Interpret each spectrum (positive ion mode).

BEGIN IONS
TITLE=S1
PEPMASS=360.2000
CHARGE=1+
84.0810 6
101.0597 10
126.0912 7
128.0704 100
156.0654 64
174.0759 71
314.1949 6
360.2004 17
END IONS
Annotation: Ion C17H30NO7+, likely [M+H]+ of C17H29NO7; structure open. Likely class: Carboxylic acids and derivatives. Observed at 164 s.
Peak formulas, by exact mass: 360.2004 C17H30NO7+ precursor; 314.1949 C16H28NO5+ loss of CH2O2; 174.0759 C7H12NO4+; 156.0654 C7H10NO3+; 128.0704 C6H10NO2+; 126.0912 C7H12NO+; 101.0597 C5H9O2+; 84.0810 C5H10N+

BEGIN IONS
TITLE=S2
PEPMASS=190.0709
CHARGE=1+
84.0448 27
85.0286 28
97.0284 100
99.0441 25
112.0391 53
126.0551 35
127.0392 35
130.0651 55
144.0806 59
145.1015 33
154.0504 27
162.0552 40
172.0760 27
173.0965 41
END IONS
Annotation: Ion formula C7H12NO5+; adduct and structure open. Observed at 133 s.
Chance of each structure for C7H13NO6 [M+H-H2O]+: 3,4,6-trihydroxy-5-methoxyoxane-2-carboxamide, COC1C(O)OC(C(N)=O)C(O)C1O, p=0.09; 4,5,6-trihydroxy-3-methoxyoxane-2-carboxamide, COC1C(C(N)=O)OC(O)C(O)C1O (in silico), p=0.03; other, p=0.88
Peak formulas, by exact mass: 154.0504 C7H8NO3+ loss of 2 H2O; 127.0392 C6H7O3+ loss of CH5NO2; 126.0551 C6H8NO2+ loss of CH2O2 + H2O; 112.0391 C5H6NO2+ loss of C2H6O3; 99.0441 C5H7O2+ loss of C2H5NO3; 97.0284 C5H5O2+ loss of C2H7NO3; 85.0286 C4H5O2+; 84.0448 C4H6NO+

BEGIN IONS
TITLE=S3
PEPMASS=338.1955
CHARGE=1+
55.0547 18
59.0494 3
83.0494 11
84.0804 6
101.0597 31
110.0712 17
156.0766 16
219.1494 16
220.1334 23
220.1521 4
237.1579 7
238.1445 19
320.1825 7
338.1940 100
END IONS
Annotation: Ion formula C18H28NO5+; adduct and structure open. Observed at 182 s.
Chance of each structure for C18H27NO5 [M+H]+: Neosarranicine, CC=C(C)C(=O)OC1CCN2CCC(COC(=O)C(=CC)CO)C12, p=0.10; 3,6-tigloyloxy-7-hydroxytropane, CC=C(C)C(=O)OC1CC2C(O)C(OC(=O)C(C)=CC)C(C1)N2C, p=0.06; other, p=0.84
Peak formulas, by exact mass: 338.1940 C18H28NO5+ precursor; 238.1445 C13H20NO3+; 220.1334 C13H18NO2+; 101.0597 C5H9O2+; 84.0804 C5H10N+; 83.0494 C5H7O+; 59.0494 C3H7O+; 55.0547 C4H7+

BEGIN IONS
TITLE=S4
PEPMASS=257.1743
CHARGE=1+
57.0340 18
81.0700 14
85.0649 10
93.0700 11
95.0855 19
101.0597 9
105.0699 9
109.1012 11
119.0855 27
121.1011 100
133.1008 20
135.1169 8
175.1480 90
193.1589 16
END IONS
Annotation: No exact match. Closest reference: Dodecanedioic acid, O=C(O)CCCCCCCCCCC(=O)O ([M+H]+ 231.1591), shifted by +26.0157 (+C2H2). Likely C14H24O4, observed as [M+H]+. Treat the relationship as a lead only. Observed at 261 s.
Peak formulas, by exact mass: 193.1589 C13H21O+ loss of CH2O2 + H2O; 175.1480 C13H19+ loss of CH6O4; 135.1169 C10H15+; 133.1008 C10H13+; 121.1011 C9H13+; 119.0855 C9H11+; 109.1012 C8H13+; 105.0699 C8H9+; 101.0597 C5H9O2+; 95.0855 C7H11+; 93.0700 C7H9+; 85.0649 C5H9O+; 81.0700 C6H9+; 57.0340 C3H5O+

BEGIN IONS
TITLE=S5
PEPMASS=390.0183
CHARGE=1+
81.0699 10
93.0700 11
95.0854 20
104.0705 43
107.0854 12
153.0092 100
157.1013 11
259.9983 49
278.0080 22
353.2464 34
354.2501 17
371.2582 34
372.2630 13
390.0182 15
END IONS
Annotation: Ion C14H13N3NaO5S2+, likely [M+Na]+ of C14H13N3O5S2; structure open. Likely class: Benzothiazines. Observed at 238 s.
Chance of each structure for C14H13N3O5S2 [M+Na]+: 5'-hydroxymethyl-5'-desmethylmeloxicam, CN1C(C(=O)Nc2ncc(CO)s2)=C(O)c2ccccc2S1(=O)=O, p=0.48; Cc1cnc(N(O)C(=O)C2=C(O)c3ccccc3S(=O)(=O)N2C)s1, p=0.07; Cc1cnc(NOC(=O)C2=C(O)c3ccccc3S(=O)(=O)N2C)s1, p=0.03; other, p=0.42
Peak formulas, by exact mass: 390.0182 C14H13N3NaO5S2+ precursor; 259.9983 C10H7NNaO4S+; 157.1013 C12H13+; 153.0092 C4H6N2NaOS+; 107.0854 C8H11+; 93.0700 C7H9+; 81.0699 C6H9+

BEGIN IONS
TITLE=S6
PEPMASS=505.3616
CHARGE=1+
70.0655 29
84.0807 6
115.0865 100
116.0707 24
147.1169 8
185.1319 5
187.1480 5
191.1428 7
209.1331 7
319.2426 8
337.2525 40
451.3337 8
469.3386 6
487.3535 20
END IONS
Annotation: No confident match or formula. Observed at 232 s.

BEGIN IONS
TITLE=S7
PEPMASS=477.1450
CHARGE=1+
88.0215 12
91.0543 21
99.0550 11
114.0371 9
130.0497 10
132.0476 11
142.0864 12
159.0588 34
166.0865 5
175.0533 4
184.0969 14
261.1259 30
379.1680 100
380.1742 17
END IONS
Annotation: Ion C19H30N2O8PS+, likely [M+H]+ of C19H29N2O8PS; structure open. Likely class: Carboxylic acids and derivatives. Observed at 204 s.
Chance of each structure for C19H29N2O8PS [M+H]+: CC(C)(COP(=O)(O)O)C(O)C(=O)NCCC(=O)NCCSC(=O)Cc1ccccc1 (in silico), p=0.22; other, p=0.78
Peak formulas, by exact mass: 379.1680 C19H27N2O4S+ loss of H3PO4; 184.0969 C9H14NO3+; 166.0865 C9H12NO2+; 159.0588 C6H11N2OS+; 142.0864 C7H12NO2+; 132.0476 C5H10NOS+; 130.0497 C5H8NO3+; 114.0371 C5H8NS+; 99.0550 C4H7N2O+; 91.0543 C7H7+; 88.0215 C3H6NS+

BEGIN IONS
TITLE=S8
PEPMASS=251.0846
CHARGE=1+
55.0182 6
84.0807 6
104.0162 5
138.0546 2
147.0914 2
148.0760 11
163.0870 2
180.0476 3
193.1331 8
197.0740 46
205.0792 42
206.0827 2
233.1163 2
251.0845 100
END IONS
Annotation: Ion C12H15N2O2S+, likely [M+H]+ of C12H14N2O2S; structure open. Observed at 149 s.
Peak formulas, by exact mass: 251.0845 C12H15N2O2S+ precursor; 205.0792 C11H13N2S+ loss of CH2O2; 197.0740 C9H13N2OS+ loss of C3H2O; 180.0476 C9H10NOS+ loss of C3H5NO; 163.0870 C9H11N2O+ loss of C3H4OS; 148.0760 C9H10NO+; 147.0914 C9H11N2+; 138.0546 C7H8NO2+; 104.0162 C3H6NOS+; 84.0807 C5H10N+; 55.0182 C3H3O+

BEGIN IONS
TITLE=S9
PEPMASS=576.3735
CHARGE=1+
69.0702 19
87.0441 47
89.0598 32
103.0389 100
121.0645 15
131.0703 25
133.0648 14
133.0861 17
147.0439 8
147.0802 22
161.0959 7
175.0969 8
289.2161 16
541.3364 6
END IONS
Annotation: Ion C29H54NO10+, likely [M+NH4]+ of C29H50O10; structure open. Observed at 313 s.
Peak formulas, by exact mass: 541.3364 C29H49O9+ loss of H2O + NH3; 289.2161 C19H29O2+; 175.0969 C8H15O4+; 161.0959 C11H13O+; 147.0802 C10H11O+; 147.0439 C9H7O2+; 133.0861 C6H13O3+; 133.0648 C9H9O+; 131.0703 C6H11O3+; 121.0645 C8H9O+; 103.0389 C4H7O3+; 89.0598 C4H9O2+; 87.0441 C4H7O2+; 69.0702 C5H9+

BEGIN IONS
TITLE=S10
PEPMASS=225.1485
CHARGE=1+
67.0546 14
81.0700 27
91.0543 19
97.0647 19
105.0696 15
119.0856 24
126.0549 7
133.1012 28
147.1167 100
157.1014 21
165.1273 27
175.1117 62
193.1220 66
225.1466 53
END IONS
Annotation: C13H20O3, [M+H]+: Methyl jasmonate or an isomer (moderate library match). CCC=CCC1C(=O)CCC1CC(=O)OC. (Fatty Acyls). Observed at 289 s.
Peak formulas, by exact mass: 225.1466 C13H21O3+ precursor; 193.1220 C12H17O2+ loss of CH4O; 175.1117 C12H15O+ loss of CH6O2; 165.1273 C11H17O+ loss of C2H4O2; 147.1167 C11H15+ loss of C2H6O3; 133.1012 C10H13+ loss of C3H8O3; 119.0856 C9H11+; 105.0696 C8H9+; 97.0647 C6H9O+; 91.0543 C7H7+; 81.0700 C6H9+; 67.0546 C5H7+

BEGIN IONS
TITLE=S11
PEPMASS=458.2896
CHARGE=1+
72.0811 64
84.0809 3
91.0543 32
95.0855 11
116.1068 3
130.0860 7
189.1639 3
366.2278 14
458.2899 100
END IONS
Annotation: Best ion formula, uncertain: C27H40NO5+. Observed at 227 s.
Peak formulas, by exact mass: 458.2899 C27H40NO5+ precursor; 366.2278 C20H32NO5+ loss of C7H8; 189.1639 C14H21+; 130.0860 C6H12NO2+; 116.1068 C6H14NO+; 95.0855 C7H11+; 91.0543 C7H7+; 84.0809 C5H10N+; 72.0811 C4H10N+

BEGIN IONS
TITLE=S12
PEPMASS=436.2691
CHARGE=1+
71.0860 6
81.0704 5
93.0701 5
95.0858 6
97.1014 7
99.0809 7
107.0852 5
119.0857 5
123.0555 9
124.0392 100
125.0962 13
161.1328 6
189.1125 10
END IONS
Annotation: Level 4: C24H38NO6+. Observed at 236 s.
Peak formulas, by exact mass: 189.1125 C9H17O4+; 161.1328 C12H17+; 125.0962 C8H13O+; 119.0857 C9H11+; 107.0852 C8H11+; 99.0809 C6H11O+; 97.1014 C7H13+; 95.0858 C7H11+; 93.0701 C7H9+; 81.0704 C6H9+; 71.0860 C5H11+

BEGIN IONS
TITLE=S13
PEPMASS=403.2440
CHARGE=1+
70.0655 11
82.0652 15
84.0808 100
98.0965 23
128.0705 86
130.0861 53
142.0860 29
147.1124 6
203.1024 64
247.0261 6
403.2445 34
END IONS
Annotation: Best formula C19H34N2O7 as [M+H]+; not identified further. Observed at 164 s.
Peak formulas, by exact mass: 403.2445 C19H35N2O7+ precursor; 203.1024 C8H15N2O4+; 147.1124 C6H15N2O2+; 142.0860 C7H12NO2+; 130.0861 C6H12NO2+; 128.0705 C6H10NO2+; 98.0965 C6H12N+; 84.0808 C5H10N+; 82.0652 C5H8N+; 70.0655 C4H8N+

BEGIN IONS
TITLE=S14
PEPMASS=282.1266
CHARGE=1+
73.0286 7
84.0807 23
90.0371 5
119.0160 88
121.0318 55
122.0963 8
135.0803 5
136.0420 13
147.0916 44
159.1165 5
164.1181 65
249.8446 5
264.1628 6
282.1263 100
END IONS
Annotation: Formula C13H19N3O2S ([M+H]+), rings plus double bonds: 6. No structure assigned. Observed at 171 s.
Peak formulas, by exact mass: 282.1263 C13H20N3O2S+ precursor; 164.1181 C9H14N3+; 159.1165 C12H15+; 147.0916 C9H11N2+; 136.0420 C4H10NO2S+; 135.0803 C9H11O+; 122.0963 C8H12N+; 121.0318 C4H9O2S+; 119.0160 C4H7O2S+; 90.0371 C3H8NS+; 84.0807 C5H10N+; 73.0286 C3H5O2+

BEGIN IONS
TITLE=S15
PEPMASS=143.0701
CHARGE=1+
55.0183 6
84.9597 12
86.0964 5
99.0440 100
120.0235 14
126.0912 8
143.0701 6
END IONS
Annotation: Ion formula C7H11O3+; adduct and structure open. May be an in-source fragment. Observed at 33 s.
Peak formulas, by exact mass: 143.0701 C7H11O3+ precursor; 99.0440 C5H7O2+ loss of C2H4O; 55.0183 C3H3O+ loss of C4H8O2

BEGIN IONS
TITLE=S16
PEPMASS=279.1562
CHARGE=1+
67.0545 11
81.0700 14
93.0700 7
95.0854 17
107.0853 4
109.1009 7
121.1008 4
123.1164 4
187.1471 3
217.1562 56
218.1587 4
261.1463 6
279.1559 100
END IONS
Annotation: Ion C14H24NaO4+, likely [M+Na]+ of C14H24O4; structure open. Observed at 241 s.
Peak formulas, by exact mass: 279.1559 C14H24NaO4+ precursor; 261.1463 C14H22NaO3+ loss of H2O; 217.1562 C13H22NaO+ loss of CH2O3; 187.1471 C14H19+ loss of H5NaO4; 123.1164 C9H15+; 121.1008 C9H13+; 109.1009 C8H13+; 107.0853 C8H11+; 95.0854 C7H11+; 93.0700 C7H9+; 81.0700 C6H9+; 67.0545 C5H7+

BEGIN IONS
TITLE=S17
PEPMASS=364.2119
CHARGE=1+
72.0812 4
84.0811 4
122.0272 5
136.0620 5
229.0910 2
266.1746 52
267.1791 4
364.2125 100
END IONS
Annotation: The ion is best explained as C20H30NO5+. Observed at 169 s.
Peak formulas, by exact mass: 364.2125 C20H30NO5+ precursor; 266.1746 C15H24NO3+ loss of C5H6O2; 84.0811 C5H10N+; 72.0812 C4H10N+

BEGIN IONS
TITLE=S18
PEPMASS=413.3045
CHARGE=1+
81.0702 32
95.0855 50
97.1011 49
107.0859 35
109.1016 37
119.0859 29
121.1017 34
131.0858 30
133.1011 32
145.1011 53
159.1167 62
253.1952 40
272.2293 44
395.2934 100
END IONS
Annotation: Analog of Dehydroeburicoic acid (C=C(CCC(C(=O)O)C1CCC2(C)C3=CCC4C(C)(CCC(O)C4(C)C)C3=CCC12C)C(C)C); mass difference -56.0626, -C4H8. Ion C27H41O3+, neutral C27H40O3. Treat the relationship as a lead only. Observed at 318 s.
Peak formulas, by exact mass: 253.1952 C19H25+; 159.1167 C12H15+; 145.1011 C11H13+; 133.1011 C10H13+; 131.0858 C10H11+; 121.1017 C9H13+; 119.0859 C9H11+; 109.1016 C8H13+; 107.0859 C8H11+; 97.1011 C7H13+; 95.0855 C7H11+; 81.0702 C6H9+

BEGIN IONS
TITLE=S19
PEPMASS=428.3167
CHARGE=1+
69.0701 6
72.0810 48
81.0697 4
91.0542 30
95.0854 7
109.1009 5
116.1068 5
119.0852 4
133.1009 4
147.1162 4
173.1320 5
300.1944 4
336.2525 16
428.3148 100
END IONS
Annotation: Ion formula C27H42NO3+; adduct and structure open. Observed at 291 s.
Peak formulas, by exact mass: 428.3148 C27H42NO3+ precursor; 336.2525 C20H34NO3+ loss of C7H8; 300.1944 C19H26NO2+; 173.1320 C13H17+; 147.1162 C11H15+; 133.1009 C10H13+; 119.0852 C9H11+; 116.1068 C6H14NO+; 109.1009 C8H13+; 95.0854 C7H11+; 91.0542 C7H7+; 81.0697 C6H9+; 72.0810 C4H10N+; 69.0701 C5H9+

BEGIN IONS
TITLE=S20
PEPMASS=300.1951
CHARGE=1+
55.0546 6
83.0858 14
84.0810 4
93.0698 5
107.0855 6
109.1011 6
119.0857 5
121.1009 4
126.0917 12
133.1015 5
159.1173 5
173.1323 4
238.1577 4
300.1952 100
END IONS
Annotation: Ion formula C19H26NO2+; adduct and structure open. Observed at 233 s.
Peak formulas, by exact mass: 300.1952 C19H26NO2+ precursor; 173.1323 C13H17+; 159.1173 C12H15+; 133.1015 C10H13+; 126.0917 C7H12NO+; 121.1009 C9H13+; 119.0857 C9H11+; 109.1011 C8H13+; 107.0855 C8H11+; 93.0698 C7H9+; 84.0810 C5H10N+; 83.0858 C6H11+; 55.0546 C4H7+

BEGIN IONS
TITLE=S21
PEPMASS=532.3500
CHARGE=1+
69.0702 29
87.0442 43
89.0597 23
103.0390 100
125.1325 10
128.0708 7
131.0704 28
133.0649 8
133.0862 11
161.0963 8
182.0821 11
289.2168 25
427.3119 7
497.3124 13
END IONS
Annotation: Ion C27H50NO9+, likely [M+NH4]+ of C27H46O9; structure open. Observed at 310 s.
Peak formulas, by exact mass: 497.3124 C27H45O8+ loss of H2O + NH3; 289.2168 C19H29O2+; 161.0963 C11H13O+; 133.0862 C6H13O3+; 133.0649 C9H9O+; 131.0704 C6H11O3+; 125.1325 C9H17+; 103.0390 C4H7O3+; 89.0597 C4H9O2+; 87.0442 C4H7O2+; 69.0702 C5H9+

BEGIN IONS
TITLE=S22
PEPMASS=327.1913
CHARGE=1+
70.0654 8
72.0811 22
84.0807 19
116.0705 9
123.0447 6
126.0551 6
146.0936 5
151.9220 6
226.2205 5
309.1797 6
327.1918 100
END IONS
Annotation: Best ion formula, uncertain: C16H27N2O5+. Observed at 129 s.
Peak formulas, by exact mass: 327.1918 C16H27N2O5+ precursor; 309.1797 C16H25N2O4+ loss of H2O; 126.0551 C6H8NO2+; 123.0447 C7H7O2+; 116.0705 C5H10NO2+; 84.0807 C5H10N+; 72.0811 C4H10N+; 70.0654 C4H8N+

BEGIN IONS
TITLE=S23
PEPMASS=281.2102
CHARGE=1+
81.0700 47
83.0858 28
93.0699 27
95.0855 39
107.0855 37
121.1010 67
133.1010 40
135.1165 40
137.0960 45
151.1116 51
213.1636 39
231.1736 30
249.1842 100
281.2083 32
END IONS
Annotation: Ion formula C17H29O3+; adduct and structure open. Observed at 312 s.
Peak formulas, by exact mass: 281.2083 C17H29O3+ precursor; 249.1842 C16H25O2+ loss of CH4O; 231.1736 C16H23O+ loss of CH6O2; 213.1636 C16H21+ loss of CH8O3; 151.1116 C10H15O+; 137.0960 C9H13O+; 135.1165 C10H15+; 133.1010 C10H13+; 121.1010 C9H13+; 107.0855 C8H11+; 95.0855 C7H11+; 93.0699 C7H9+; 83.0858 C6H11+; 81.0700 C6H9+

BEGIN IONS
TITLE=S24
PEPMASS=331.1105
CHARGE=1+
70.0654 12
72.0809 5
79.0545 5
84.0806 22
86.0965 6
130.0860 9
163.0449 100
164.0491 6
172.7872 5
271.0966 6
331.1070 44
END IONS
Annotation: Level 4: C17H18N2O3S | [M+H]+. Observed at 126 s.
Peak formulas, by exact mass: 331.1070 C17H19N2O3S+ precursor; 163.0449 C9H9NS+•; 130.0860 C6H12NO2+; 86.0965 C5H12N+; 84.0806 C5H10N+; 79.0545 C6H7+; 72.0809 C4H10N+; 70.0654 C4H8N+

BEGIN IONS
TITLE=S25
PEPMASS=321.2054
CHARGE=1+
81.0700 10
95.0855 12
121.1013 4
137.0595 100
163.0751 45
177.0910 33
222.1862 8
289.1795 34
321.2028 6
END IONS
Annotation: Ion formula C19H29O4+; adduct and structure open. Observed at 270 s.
Peak formulas, by exact mass: 321.2028 C19H29O4+ precursor; 289.1795 C18H25O3+ loss of CH4O; 177.0910 C11H13O2+; 163.0751 C10H11O2+; 137.0595 C8H9O2+; 121.1013 C9H13+; 95.0855 C7H11+; 81.0700 C6H9+

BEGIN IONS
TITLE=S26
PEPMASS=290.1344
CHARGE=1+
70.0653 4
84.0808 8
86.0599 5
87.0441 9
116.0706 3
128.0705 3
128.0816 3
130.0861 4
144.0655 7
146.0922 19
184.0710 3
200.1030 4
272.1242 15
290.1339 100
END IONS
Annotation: Ion formula C11H20N3O6+; adduct and structure open. Observed at 18 s.
Peak formulas, by exact mass: 290.1339 C11H20N3O6+ precursor; 272.1242 C11H18N3O5+ loss of H2O; 200.1030 C8H14N3O3+ loss of C3H6O3; 184.0710 C7H10N3O3+; 146.0922 C5H12N3O2+; 144.0655 C6H10NO3+; 130.0861 C6H12NO2+; 128.0816 C5H10N3O+; 128.0705 C6H10NO2+; 116.0706 C5H10NO2+; 87.0441 C4H7O2+; 86.0599 C4H8NO+; 84.0808 C5H10N+; 70.0653 C4H8N+

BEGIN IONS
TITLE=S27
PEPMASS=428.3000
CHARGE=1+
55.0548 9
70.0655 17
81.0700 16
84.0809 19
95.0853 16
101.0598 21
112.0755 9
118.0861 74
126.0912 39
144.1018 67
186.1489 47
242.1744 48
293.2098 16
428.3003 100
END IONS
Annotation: Ion formula C23H42NO6+; adduct and structure open. Observed at 240 s.
Peak formulas, by exact mass: 428.3003 C23H42NO6+ precursor; 293.2098 C18H29O3+; 242.1744 C13H24NO3+; 186.1489 C10H20NO2+; 144.1018 C7H14NO2+; 126.0912 C7H12NO+; 118.0861 C5H12NO2+; 112.0755 C6H10NO+; 101.0598 C5H9O2+; 95.0853 C7H11+; 84.0809 C5H10N+; 81.0700 C6H9+; 70.0655 C4H8N+; 55.0548 C4H7+

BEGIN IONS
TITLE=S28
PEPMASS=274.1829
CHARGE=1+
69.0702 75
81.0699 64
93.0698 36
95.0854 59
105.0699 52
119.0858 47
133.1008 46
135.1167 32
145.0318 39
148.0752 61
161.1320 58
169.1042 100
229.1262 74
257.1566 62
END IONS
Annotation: Ion formula C14H28NO2S+; adduct and structure open. Observed at 269 s.
Peak formulas, by exact mass: 257.1566 C14H25O2S+ loss of NH3; 229.1262 C12H21O2S+ loss of C2H7N; 169.1042 C10H17S+; 161.1320 C12H17+; 145.0318 C6H9O2S+; 135.1167 C10H15+; 133.1008 C10H13+; 119.0858 C9H11+; 105.0699 C8H9+; 95.0854 C7H11+; 93.0698 C7H9+; 81.0699 C6H9+; 69.0702 C5H9+

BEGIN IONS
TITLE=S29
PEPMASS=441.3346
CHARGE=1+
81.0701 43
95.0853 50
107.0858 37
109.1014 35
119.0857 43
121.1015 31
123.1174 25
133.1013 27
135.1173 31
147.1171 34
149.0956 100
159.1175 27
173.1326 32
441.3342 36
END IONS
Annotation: Level 3: related to the [M+H]+ ion of Methyl glycyrrhetinate, COC(=O)C1(C)CCC2(C)CCC3(C)C(=CC(=O)C4C5(C)CCC(O)C(C)(C)C5CCC43C)C2C1, with -C2H4O (-44.0262 Da). Likely C29H44O3, observed as [M+H]+. The scaffold is a hypothesis. Observed at 311 s.
Peak formulas, by exact mass: 441.3342 C29H45O3+ precursor; 173.1326 C13H17+; 159.1175 C12H15+; 149.0956 C10H13O+; 147.1171 C11H15+; 135.1173 C10H15+; 133.1013 C10H13+; 123.1174 C9H15+; 121.1015 C9H13+; 119.0857 C9H11+; 109.1014 C8H13+; 107.0858 C8H11+; 95.0853 C7H11+; 81.0701 C6H9+

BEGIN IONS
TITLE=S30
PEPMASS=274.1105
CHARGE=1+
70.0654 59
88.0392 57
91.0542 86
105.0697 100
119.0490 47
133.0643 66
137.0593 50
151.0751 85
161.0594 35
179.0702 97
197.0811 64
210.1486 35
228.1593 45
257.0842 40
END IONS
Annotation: Best ion formula, uncertain: C12H20NO4S+. Observed at 140 s.
Peak formulas, by exact mass: 257.0842 C12H17O4S+ loss of NH3; 210.1486 C12H20NO2+ loss of O2S; 197.0811 C10H13O4+ loss of C2H7NS; 179.0702 C10H11O3+ loss of C2H9NOS; 161.0594 C10H9O2+; 151.0751 C9H11O2+; 137.0593 C8H9O2+; 133.0643 C9H9O+; 119.0490 C8H7O+; 105.0697 C8H9+; 91.0542 C7H7+

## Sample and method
Species: Mus musculus
Instrument: Q Exactive
Sleep: ad libitum
Treatment: BBS (control)
Material: stool
Extract: methanol-water (1:1)
Method: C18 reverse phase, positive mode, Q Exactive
Strain: C57BL/6N
Time: surgery
Latitude and longitude as deposited: 42.06 N, 87.67 W
Project: ONR Primary - Stool
Tags: sleep, GNPS, ONR, Stool, Metabolomics
